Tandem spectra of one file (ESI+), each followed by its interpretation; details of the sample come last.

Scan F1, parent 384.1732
strong (>30%): 253.0793 [C15H13N2S+] 384.1737 [C21H26N3O2S+ (precursor)]
medium (5-30%): 158.1176 [C8H16NO2+] 279.0951 [C17H15N2S+]
Call: C21H25N3O2S, seen as [M+H]+; assigned to Quetiapine, OCCOCCN1CCN(C2=Nc3ccccc3Sc3ccccc32)CC1. Observed at 226 s.
Possible structures for C21H25N3O2S [M+H]+ (probability): 93% Quetiapine, OCCOCCN1CCN(C2=Nc3ccccc3Sc3ccccc32)CC1; 7% none of these

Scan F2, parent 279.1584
strong (>30%): 149.0235 [C8H5O3+] 261.2217 279.1576 [C16H23O4+ (precursor)]
medium (5-30%): 95.0853 [C7H11+] 109.0644 [C7H9O+] 109.1011 [C8H13+] 111.0445 [C6H7O2+] 121.1009 [C9H13+] 123.0806 [C8H11O+] 123.1168 [C9H15+] 135.1169 [C10H15+] 137.0963 [C9H13O+] 137.1324 [C10H17+] 147.1176 [C11H15+] 163.1117 [C11H15O+] 173.1329 [C13H17+] 177.1273 [C12H17O+] 191.1056 [C12H15O2+] 191.1433 [C13H19O+] 219.1019 [C13H15O3+] 219.1366 233.1158 233.1528 [C15H21O2+] 243.1384 [C16H19O2+] 243.2104 261.1104 261.1470 261.1848
Call: Ion C16H23O4+, likely [M+H]+ of C16H22O4; structure open. Observed at 320 s.
Possible structures for C16H22O4 [M+H]+ (probability): 12% Dibutyl phthalate, CCCCOC(=O)c1ccccc1C(=O)OCCCC; 88% none of these

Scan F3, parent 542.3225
strong (>30%): 104.1068 [C5H14NO+] 184.0733 [C5H15NO4P+]
medium (5-30%): 524.3134 [C28H47NO6P+] 542.3242 [C28H49NO7P+ (precursor)]
weak (<5%): 124.9998 258.1101
Call: [M+H]+ of LPC 20:5, C28H48NO7P (rule-based lipid annotation). Observed at 351 s.

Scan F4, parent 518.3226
strong (>30%): 104.1069 [C5H14NO+] 184.0734 [C5H15NO4P+]
medium (5-30%): 500.3136 [C26H47NO6P+] 518.3240 [C26H49NO7P+ (precursor)]
weak (<5%): 258.1102 335.2582
Call: Level 3: LPC 18:3 | C26H48NO7P | [M+H]+. Observed at 354 s.

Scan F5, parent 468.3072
strong (>30%): 184.0733 [C5H15NO4P+]
medium (5-30%): 104.1068 [C5H14NO+] 450.2978 [C22H45NO6P+] 468.3081 [C22H47NO7P+ (precursor)]
weak (<5%): 285.2424
Call: [M+H]+ of LPC 14:0, C22H46NO7P (rule-based lipid annotation). Branching and the place of the chain on the backbone are not determined. Observed at 355 s.

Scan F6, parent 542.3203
strong (>30%): 146.9818 [C2H5NaO4P+] 337.2739 [C21H37O3+] 483.2479 [C23H41NaO7P+] 542.3217 [C26H50NNaO7P+ (precursor)]
medium (5-30%): 359.2557 [C21H36NaO3+]
Call: Ion C26H50NNaO7P+, likely [M+Na]+ of C26H50NO7P; structure open. Observed at 389 s.

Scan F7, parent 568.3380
strong (>30%): 104.1067 [C5H14NO+] 184.0732 [C5H15NO4P+]
medium (5-30%): 550.3285 [C30H49NO6P+] 568.3389 [C30H51NO7P+ (precursor)]
weak (<5%): 124.9997 258.1099 508.2517
Call: Lipid: LPC 22:6 (C30H50NO7P, [M+H]+). Observed at 391 s.

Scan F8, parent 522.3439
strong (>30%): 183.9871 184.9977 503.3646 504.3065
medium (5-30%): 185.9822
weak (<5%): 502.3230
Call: Unassigned. Observed at 392 s.

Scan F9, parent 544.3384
strong (>30%): 104.1068 [C5H14NO+] 184.0732 [C5H15NO4P+]
medium (5-30%): 526.3292 [C28H49NO6P+] 544.3394 [C28H51NO7P+ (precursor)]
weak (<5%): 124.9997 258.1100
Call: Lipid: LPC 20:4 (C28H50NO7P, [M+H]+). Observed at 399 s.

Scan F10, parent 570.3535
strong (>30%): 104.1069 [C5H14NO+] 184.0734 [C5H15NO4P+]
medium (5-30%): 552.3452 [C30H51NO6P+] 570.3558 [C30H53NO7P+ (precursor)]
weak (<5%): 258.1103
Call: lysophosphatidylcholine; LPC 22:5; C30H52NO7P; [M+H]+. The chain is known only by its carbons and double bonds. Observed at 409 s.

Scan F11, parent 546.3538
strong (>30%): 104.1068 [C5H14NO+] 184.0733 [C5H15NO4P+]
medium (5-30%): 528.3453 [C28H51NO6P+] 546.3560 [C28H53NO7P+ (precursor)]
weak (<5%): 185.0769 258.1104 363.2899
Call: [M+H]+ of LPC 20:3, C28H52NO7P (rule-based lipid annotation). The chain is known only by its carbons and double bonds. Observed at 423 s.

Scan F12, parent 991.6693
strong (>30%): 104.1070 [C5H14NO+] 184.0736 [C5H15NO4P+] 496.3406
medium (5-30%): 478.3304 [C31H44NO3+] 497.3435
weak (<5%): 105.1102 185.0771 258.1106 313.2744 479.3331 498.3468
Call: The ion is C48H101N2O14P2+. Class: Glycerophospholipids. Observed at 442 s.

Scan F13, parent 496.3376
strong (>30%): 104.1068 [C5H14NO+] 184.0733 [C5H15NO4P+]
medium (5-30%): 478.3292 [C24H49NO6P+] 496.3398 [C24H51NO7P+ (precursor)]
weak (<5%): 258.1102 313.2738 [C19H37O3+]
Call: [M+H]+ of LPC 16:0, C24H50NO7P (rule-based lipid annotation). Observed at 444 s.

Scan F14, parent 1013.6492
strong (>30%): 104.1068 [C5H14NO+] 459.2483 518.3218 [C24H50NNaO7P+]
medium (5-30%): 460.2515 519.3244
weak (<5%): 146.9819 313.2739
Call: The ion is C48H100N2NaO14P2+. Observed at 448 s.

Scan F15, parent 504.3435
strong (>30%): 504.3447 [C26H51NO6P+ (precursor)]
medium (5-30%): 445.2715 [C23H42O6P+]
weak (<5%): 124.9999 [C2H6O4P+] 163.0156 [C5H8O4P+] 181.0262 [C5H10O5P+] 184.0735 [C5H15NO4P+] 265.2527 [C18H33O+] 309.2792 446.2755
Call: The ion is C26H51NO6P+. Observed at 461 s.

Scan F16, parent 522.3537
strong (>30%): 104.1068 [C5H14NO+] 184.0733 [C5H15NO4P+]
medium (5-30%): 504.3447 [C26H51NO6P+] 522.3553 [C26H53NO7P+ (precursor)]
weak (<5%): 258.1100 339.2889
Call: [M+H]+ of LPC 18:1, C26H52NO7P (rule-based lipid annotation). Observed at 465 s.

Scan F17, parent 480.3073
strong (>30%): 104.1068 [C5H14NO+] 181.0261 [C5H10O5P+] 184.0734 [C5H15NO4P+] 240.0995 [C8H19NO5P+] 339.2892 [C21H39O3+]
medium (5-30%): 124.9998 [C2H6O4P+] 308.2944 [C20H38NO+]
weak (<5%): 155.0104 265.2521
Call: The ion is C23H47NO7P+. Observed at 476 s.

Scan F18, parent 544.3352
strong (>30%): 104.1069 [C5H14NO+] 485.2640 [C23H43NaO7P+]
medium (5-30%): 146.9819 [C2H5NaO4P+] 184.0735 544.3412 [C26H52NNaO7P+ (precursor)]
weak (<5%): 339.2892 [C21H39O3+]
Call: Lipid LPC 18:1 (C26H52NO7P, [M+Na]+), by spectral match. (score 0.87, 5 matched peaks). Observed at 479 s.

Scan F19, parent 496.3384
strong (>30%): 104.1068 [C5H14NO+] 184.0733 [C5H15NO4P+]
medium (5-30%): 478.3290 [C24H49NO6P+] 496.3394 [C24H51NO7P+ (precursor)]
weak (<5%): 258.1101 313.2735
Call: [M+H]+ of LPC 16:0, C24H50NO7P (rule-based lipid annotation). Observed at 480 s.

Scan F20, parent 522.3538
strong (>30%): 104.1068 [C5H14NO+] 184.0734 [C5H15NO4P+]
medium (5-30%): 504.3449 [C26H51NO6P+] 522.3550 [C26H53NO7P+ (precursor)]
weak (<5%): 258.1100 339.2893
Call: Lipid: LPC 18:1 (C26H52NO7P, [M+H]+). Observed at 489 s.

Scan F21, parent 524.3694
strong (>30%): 104.1068 [C5H14NO+] 184.0733 [C5H15NO4P+] 524.3707 [C26H55NO7P+ (precursor)]
medium (5-30%): 506.3601 [C26H53NO6P+]
weak (<5%): 258.1101 341.3051
Call: LPC 18:0, C26H54NO7P, [M+H]+; lysophosphatidylcholine by its class-specific fragments. Observed at 535 s.

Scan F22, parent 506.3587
strong (>30%): 506.3601 [C26H53NO6P+ (precursor)]
medium (5-30%): 447.2873 [C23H44O6P+]
weak (<5%): 124.9999 [C2H6O4P+] 163.0157 [C5H8O4P+] 181.0263 [C5H10O5P+] 184.0736 [C5H15NO4P+] 311.2947 448.2910
Call: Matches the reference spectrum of LPC O-18:2: C26H52NO6P, ion [M+H]+. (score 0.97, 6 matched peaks). Observed at 538 s.

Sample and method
Acquired on: LTQ Velos ETD
Run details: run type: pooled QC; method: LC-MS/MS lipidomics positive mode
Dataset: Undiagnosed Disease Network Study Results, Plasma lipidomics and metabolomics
